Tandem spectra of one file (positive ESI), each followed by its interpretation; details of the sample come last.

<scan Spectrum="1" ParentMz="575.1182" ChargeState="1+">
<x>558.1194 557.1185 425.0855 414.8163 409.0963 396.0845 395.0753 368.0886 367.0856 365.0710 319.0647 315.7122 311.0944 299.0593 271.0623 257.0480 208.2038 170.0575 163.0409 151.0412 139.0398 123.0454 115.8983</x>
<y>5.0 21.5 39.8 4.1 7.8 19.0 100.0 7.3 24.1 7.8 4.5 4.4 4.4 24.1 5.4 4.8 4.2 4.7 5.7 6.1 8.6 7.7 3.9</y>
<annotation>"" "" "C22H17O9+" "" "" "C21H16O8+•" "C21H15O8+" "" "" "" "" "" "" "" "" "" "" "" "" "" "C7H7O3+" "" ""</annotation>
</scan>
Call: Ion C30H23O12+, likely [M+H]+ of C30H22O12; structure open. Retention 1.1 min.
Candidates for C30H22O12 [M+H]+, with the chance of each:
  O=C1Oc2cc(O)c3c(c2C12c1c(O)cc(O)cc1OC2c1ccc(O)c(O)c1)OC(c1ccc(O)c(O)c1)C(O)C3, p=10%
  not listed, p=90%

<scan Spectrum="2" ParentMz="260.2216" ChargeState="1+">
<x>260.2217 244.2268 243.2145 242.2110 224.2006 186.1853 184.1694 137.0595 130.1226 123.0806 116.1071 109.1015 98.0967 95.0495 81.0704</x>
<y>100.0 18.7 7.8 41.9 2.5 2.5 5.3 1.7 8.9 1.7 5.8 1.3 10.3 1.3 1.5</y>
<annotation>"precursor" "" "" "C14H28NO2+ (H2O lost)" "C14H26NO+ (2 H2O lost)" "C11H24NO+ (C3H6O2 lost)" "C11H22NO+ (C3H8O2 lost)" "" "C7H16NO+" "" "C6H14NO+" "" "C6H12N+" "" ""</annotation>
</scan>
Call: The ion is C14H30NO3+. Retention 1.7 min.

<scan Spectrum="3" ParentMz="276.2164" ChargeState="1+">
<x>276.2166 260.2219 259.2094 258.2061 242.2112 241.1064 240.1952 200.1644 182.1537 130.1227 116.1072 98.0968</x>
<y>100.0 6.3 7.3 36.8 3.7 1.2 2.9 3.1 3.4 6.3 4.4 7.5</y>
<annotation>"precursor" "" "" "C14H28NO3+ (H2O lost)" "" "" "C14H26NO2+ (2 H2O lost)" "C11H22NO2+ (C3H8O2 lost)" "C11H20NO+ (C3H10O3 lost)" "C7H16NO+" "C6H14NO+" "C6H12N+"</annotation>
</scan>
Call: Ion C14H30NO4+, likely [M+H]+ of C14H29NO4; structure open. Retention 1.7 min.
Candidates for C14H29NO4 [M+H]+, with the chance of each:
  CC(O)CN(CCCCCCCC(=O)O)CC(C)O (in silico), p=18%
  not listed, p=82%

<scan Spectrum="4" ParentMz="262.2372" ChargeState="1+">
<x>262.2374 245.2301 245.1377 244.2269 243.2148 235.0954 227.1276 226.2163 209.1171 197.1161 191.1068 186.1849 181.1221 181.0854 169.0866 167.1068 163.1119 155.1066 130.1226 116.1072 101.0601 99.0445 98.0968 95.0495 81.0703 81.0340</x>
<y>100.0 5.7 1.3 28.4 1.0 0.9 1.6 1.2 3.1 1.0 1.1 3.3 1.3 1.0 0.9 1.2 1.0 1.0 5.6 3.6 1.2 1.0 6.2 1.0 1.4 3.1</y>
<annotation>"precursor" "" "" "C14H30NO2+ (H2O lost)" "" "" "" "C14H28NO+ (2 H2O lost)" "" "" "" "C11H24NO+ (C3H8O2 lost)" "" "" "" "" "" "" "C7H16NO+" "C6H14NO+" "C5H9O2+" "" "C6H12N+" "" "C6H9+" "C5H5O+"</annotation>
</scan>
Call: Ion C14H32NO3+, likely [M+H]+ of C14H31NO3; structure open. Retention 1.8 min.

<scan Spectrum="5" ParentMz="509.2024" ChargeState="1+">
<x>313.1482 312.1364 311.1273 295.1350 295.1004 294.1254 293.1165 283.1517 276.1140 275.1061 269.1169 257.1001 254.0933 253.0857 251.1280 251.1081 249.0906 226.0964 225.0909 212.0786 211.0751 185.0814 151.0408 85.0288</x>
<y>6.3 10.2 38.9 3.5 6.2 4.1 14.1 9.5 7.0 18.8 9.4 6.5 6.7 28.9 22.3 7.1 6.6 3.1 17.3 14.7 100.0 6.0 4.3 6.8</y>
<annotation>"C12H25O9+" "C19H20O4+•" "C19H19O4+" "" "" "" "" "" "" "C19H15O2+" "C17H17O3+" "" "" "C16H13O3+" "C14H19O4+" "" "C17H13O2+" "" "C15H13O2+" "" "C14H11O2+" "C9H13O4+" "" "C4H5O2+"</annotation>
</scan>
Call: Ion C25H33O11+, likely [M+H]+ of C25H32O11; structure open. Retention 2.0 min.

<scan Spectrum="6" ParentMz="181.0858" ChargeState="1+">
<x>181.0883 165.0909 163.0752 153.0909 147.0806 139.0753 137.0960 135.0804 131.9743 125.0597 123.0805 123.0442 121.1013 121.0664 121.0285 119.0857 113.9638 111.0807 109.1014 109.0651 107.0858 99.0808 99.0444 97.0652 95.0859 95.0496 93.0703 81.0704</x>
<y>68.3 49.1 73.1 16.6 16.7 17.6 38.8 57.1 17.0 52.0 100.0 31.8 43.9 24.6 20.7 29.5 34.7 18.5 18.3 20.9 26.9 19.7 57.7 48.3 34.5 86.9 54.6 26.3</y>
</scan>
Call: No annotation. Retention 2.0 min.

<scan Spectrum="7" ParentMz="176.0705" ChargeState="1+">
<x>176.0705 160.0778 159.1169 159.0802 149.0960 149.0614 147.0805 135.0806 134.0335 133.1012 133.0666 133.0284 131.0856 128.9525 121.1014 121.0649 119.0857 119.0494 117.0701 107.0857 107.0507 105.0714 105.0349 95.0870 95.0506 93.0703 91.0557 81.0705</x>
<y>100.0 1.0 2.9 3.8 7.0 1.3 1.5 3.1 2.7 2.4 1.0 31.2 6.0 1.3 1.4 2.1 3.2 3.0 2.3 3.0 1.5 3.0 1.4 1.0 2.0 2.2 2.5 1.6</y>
<annotation>"precursor" "" "" "" "" "" "" "" "" "" "" "C8H5O2+ (C2H5N lost)" "" "" "" "C8H9O+ (C2HNO lost)" "" "C8H7O+ (C2H3NO lost)" "C9H9+ (CHNO2 lost)" "" "" "" "" "" "" "C7H9+ (C3HNO2 lost)" "" ""</annotation>
</scan>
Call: The ion is C10H10NO2+. Retention 2.1 min.

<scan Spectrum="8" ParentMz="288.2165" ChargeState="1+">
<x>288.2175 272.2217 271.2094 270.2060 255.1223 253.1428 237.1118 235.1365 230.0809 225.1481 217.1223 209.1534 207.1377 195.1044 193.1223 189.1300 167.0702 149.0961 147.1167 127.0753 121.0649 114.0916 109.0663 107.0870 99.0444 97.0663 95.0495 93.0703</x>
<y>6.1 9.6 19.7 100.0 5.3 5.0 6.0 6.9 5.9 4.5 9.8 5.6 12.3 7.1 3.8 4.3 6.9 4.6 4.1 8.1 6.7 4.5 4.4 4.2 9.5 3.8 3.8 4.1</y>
<annotation>"precursor" "" "" "C15H28NO3+ (H2O lost)" "" "" "" "" "" "C13H21O3+ (C2H9NO lost)" "" "C13H21O2+ (C2H9NO2 lost)" "C13H19O2+ (C2H11NO2 lost)" "" "" "" "" "" "C11H15+" "C7H11O2+" "C8H9O+" "C6H12NO+" "" "" "C5H7O2+" "" "" "C7H9+"</annotation>
</scan>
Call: The ion is C15H30NO4+. Retention 2.3 min.

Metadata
Listed for the study as a whole: Homo sapiens, environmental samples
Mass spectrometer: Orbitrap (Q-Exactive)
Study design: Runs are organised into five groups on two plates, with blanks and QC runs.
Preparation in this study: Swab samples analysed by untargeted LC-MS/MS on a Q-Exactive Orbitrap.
Material: swab
Accession: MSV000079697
